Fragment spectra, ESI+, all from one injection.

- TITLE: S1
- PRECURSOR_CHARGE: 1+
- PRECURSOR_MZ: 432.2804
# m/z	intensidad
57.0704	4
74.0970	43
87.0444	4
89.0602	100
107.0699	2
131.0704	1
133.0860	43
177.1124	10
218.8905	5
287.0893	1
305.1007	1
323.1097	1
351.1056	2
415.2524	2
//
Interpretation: Ion formula C18H42NO10+; adduct and structure open. (p = 1.00). Retention 3.1 min.
Peaks: 177.1124: C8H17O4+; 133.0860: C6H13O3+; 89.0602: C4H9O2+

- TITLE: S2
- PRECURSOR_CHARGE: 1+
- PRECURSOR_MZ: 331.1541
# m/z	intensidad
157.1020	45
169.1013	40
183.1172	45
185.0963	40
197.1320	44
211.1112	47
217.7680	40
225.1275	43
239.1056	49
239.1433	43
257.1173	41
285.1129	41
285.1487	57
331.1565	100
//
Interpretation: Ion formula C19H23O5+; adduct and structure open. (p = 1.00). Retention 4.8 min.
Peaks: 331.1565: precursor; 285.1487: C18H21O3+ (CH2O2 lost); 285.1129: C17H17O4+ (C2H6O lost); 257.1173: C16H17O3+ (C3H6O2 lost); 239.1433: C17H19O+ (C2H4O4 lost); 225.1275: C16H17O+ (C3H6O4 lost); 197.1320: C15H17+ (C4H6O5 lost); 185.0963: C13H13O+ (C6H10O4 lost); 183.1172: C14H15+ (C5H8O5 lost); 169.1013: C13H13+ (C6H10O5 lost); 157.1020: C12H13+ (C7H10O5 lost)

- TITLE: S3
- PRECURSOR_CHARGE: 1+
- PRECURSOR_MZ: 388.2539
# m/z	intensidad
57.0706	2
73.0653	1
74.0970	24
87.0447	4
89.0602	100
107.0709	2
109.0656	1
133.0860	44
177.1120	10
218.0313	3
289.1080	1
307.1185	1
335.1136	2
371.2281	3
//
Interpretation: Ion formula C16H38NO9+; adduct and structure open. Likely class: Organooxygen compounds. (p = 1.00). Retention 2.8 min.
Peaks: 177.1120: C8H17O4+; 133.0860: C6H13O3+; 89.0602: C4H9O2+

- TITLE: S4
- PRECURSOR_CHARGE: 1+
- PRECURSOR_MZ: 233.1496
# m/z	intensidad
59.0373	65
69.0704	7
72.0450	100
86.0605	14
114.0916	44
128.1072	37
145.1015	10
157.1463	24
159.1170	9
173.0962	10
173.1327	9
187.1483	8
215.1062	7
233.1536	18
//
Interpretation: Likely formula C10H20N2O4 ([M+H]+, ion C10H21N2O4+). (p = 0.97). Retention 7.7 min.
Peaks: 128.1072: C7H14NO+ (C3H7NO3 lost); 114.0916: C6H12NO+ (C4H9NO3 lost); 86.0605: C4H8NO+ (C6H13NO3 lost); 72.0450: C3H6NO+ (C7H15NO3 lost); 69.0704: C5H9+ (C5H12N2O4 lost)

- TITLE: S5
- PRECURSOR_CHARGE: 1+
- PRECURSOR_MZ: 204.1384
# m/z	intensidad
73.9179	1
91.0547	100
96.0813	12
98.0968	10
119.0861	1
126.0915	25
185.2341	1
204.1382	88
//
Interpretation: Likely formula C13H17NO ([M+H]+, ion C13H18NO+). (p = 0.96). Retention 6.9 min.
Peaks: 204.1382: precursor; 126.0915: C7H12NO+ (C6H6 lost); 98.0968: C6H12N+ (C7H6O lost); 96.0813: C6H10N+ (C7H8O lost); 91.0547: C7H7+ (C6H11NO lost)

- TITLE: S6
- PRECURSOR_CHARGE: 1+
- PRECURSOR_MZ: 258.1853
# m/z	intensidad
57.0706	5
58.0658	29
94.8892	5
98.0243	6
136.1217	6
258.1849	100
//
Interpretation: Likely formula C17H23NO ([M+H]+, ion C17H24NO+). (p = 0.92). Retention 9.4 min.
Peaks: 258.1849: precursor; 58.0658: C3H8N+; 57.0706: C4H9+
Chance of each structure for C17H25NO2 [M+H-H2O]+: 0.16 Proheptazine, CCC(=O)OC1(c2ccccc2)CCCN(C)CC1C; 0.84 something else

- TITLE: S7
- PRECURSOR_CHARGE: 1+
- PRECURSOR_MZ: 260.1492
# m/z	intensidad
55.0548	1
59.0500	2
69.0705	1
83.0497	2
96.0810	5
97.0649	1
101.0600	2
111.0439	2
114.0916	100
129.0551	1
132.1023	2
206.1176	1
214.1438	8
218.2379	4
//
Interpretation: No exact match. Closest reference: a known compound, CCCCC(=O)NCCCCCC(=O)O ([M+H]+ 216.1594), shifted by +43.9898 (+CO2). That gives C12H21NO5 ([M+H]+). Suggests a carboxyl group added. Treat the relationship as a lead only. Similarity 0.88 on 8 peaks. Retention 3.0 min.
Peaks: 132.1023: C6H14NO2+ (C6H8O3 lost); 129.0551: C6H9O3+ (C6H13NO2 lost); 114.0916: C6H12NO+ (C6H10O4 lost); 111.0439: C6H7O2+ (C6H15NO3 lost); 101.0600: C5H9O2+ (C7H13NO3 lost); 97.0649: C6H9O+ (C6H13NO4 lost); 96.0810: C6H10N+ (C6H12O5 lost); 69.0705: C5H9+ (C7H13NO5 lost); 55.0548: C4H7+

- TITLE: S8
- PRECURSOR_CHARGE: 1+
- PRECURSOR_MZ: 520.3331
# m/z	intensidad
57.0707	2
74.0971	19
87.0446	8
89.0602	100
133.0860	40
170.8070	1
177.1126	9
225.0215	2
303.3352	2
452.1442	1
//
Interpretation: C22H46O12, seen as [M+NH4]+; assigned to undecaethylene glycol, OCCOCCOCCOCCOCCOCCOCCOCCOCCOCCOCCO. (p = 0.94). Retention 3.6 min.
Peaks: 177.1126: C8H17O4+ from *CCOCCOCCOCCO; 133.0860: C6H13O3+ from *CCOCCOCCO; 89.0602: C4H9O2+ from *CCOCCO; 87.0446: C4H7O2+
Chance of each structure for C22H46O12 [M+NH4]+: 0.94 undecaethylene glycol, OCCOCCOCCOCCOCCOCCOCCOCCOCCOCCOCCO; 0.06 something else

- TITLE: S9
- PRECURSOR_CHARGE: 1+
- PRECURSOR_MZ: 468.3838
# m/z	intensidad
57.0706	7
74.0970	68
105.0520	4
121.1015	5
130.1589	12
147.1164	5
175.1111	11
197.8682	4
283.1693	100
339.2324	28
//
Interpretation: C31H50NO2+ fits the precursor and fragments; [M+H]+ of C31H49NO2. Structure not assigned. Retention 9.2 min.
Peaks: 339.2324: C23H31O2+ (C8H19N lost); 283.1693: C19H23O2+ (C12H27N lost); 147.1164: C11H15+; 130.1589: C8H20N+; 121.1015: C9H13+; 74.0970: C4H12N+; 57.0706: C4H9+

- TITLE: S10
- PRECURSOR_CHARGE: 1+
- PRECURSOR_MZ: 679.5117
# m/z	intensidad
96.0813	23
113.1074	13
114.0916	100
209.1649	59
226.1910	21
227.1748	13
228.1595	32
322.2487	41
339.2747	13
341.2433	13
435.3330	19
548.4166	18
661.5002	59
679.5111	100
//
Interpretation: Ion formula C36H67N6O6+; adduct and structure open. Likely class: Lactams. (p = 0.90). Retention 4.7 min.
Peaks: 679.5111: precursor; 435.3330: C24H43N4O3+; 341.2433: C18H33N2O4+; 322.2487: C18H32N3O2+; 228.1595: C12H22NO3+; 226.1910: C12H24N3O+; 209.1649: C12H21N2O+; 114.0916: C6H12NO+; 113.1074: C6H13N2+; 96.0813: C6H10N+

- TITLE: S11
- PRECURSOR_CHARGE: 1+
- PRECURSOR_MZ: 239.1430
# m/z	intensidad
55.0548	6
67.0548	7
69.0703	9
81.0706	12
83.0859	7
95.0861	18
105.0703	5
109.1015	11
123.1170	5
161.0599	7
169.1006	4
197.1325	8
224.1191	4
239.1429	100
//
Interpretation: Ion formula C17H19O+; adduct and structure open. (p = 0.98). Retention 9.6 min.
Peaks: 239.1429: precursor; 224.1191: C16H16O+•; 197.1325: C15H17+ (C2H2O lost); 169.1006: C13H13+ (C4H6O lost); 123.1170: C9H15+ (C8H4O lost); 109.1015: C8H13+ (C9H6O lost); 105.0703: C8H9+ (C9H10O lost); 95.0861: C7H11+ (C10H8O lost); 83.0859: C6H11+ (C11H8O lost); 81.0706: C6H9+ (C11H10O lost); 69.0703: C5H9+ (C12H10O lost); 67.0548: C5H7+ (C12H12O lost); 55.0548: C4H7+ (C13H12O lost)

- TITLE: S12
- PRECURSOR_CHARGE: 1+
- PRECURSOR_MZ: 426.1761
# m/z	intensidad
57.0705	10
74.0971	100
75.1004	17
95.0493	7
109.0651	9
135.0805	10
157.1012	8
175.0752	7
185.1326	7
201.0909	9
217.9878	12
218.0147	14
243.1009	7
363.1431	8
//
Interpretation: Ion formula C20H28NO9+; adduct and structure open. This ion alone may not settle the call. (p = 0.96). Retention 4.3 min.
Peaks: 201.0909: C13H13O2+; 185.1326: C14H17+; 175.0752: C11H11O2+; 157.1012: C12H13+; 135.0805: C9H11O+; 109.0651: C7H9O+; 95.0493: C6H7O+; 74.0971: C4H12N+; 57.0705: C4H9+

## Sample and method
Source given for the study: environmental samples
Instrument: Q Exactive
Study design: Marine dissolved organic matter was solid-phase extracted (PPL) from seawater samples collected during the EXPORTS field campaign, including CTD casts and shipboard incubation experiments.
Material: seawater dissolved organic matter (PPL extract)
Setting: CTD cast seawater
Method: LC-MS/MS positive mode, Q Exactive
Project: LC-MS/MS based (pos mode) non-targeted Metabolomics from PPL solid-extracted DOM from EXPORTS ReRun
Tags: dom, EXPORTS, Marine Metabolomics
Accession: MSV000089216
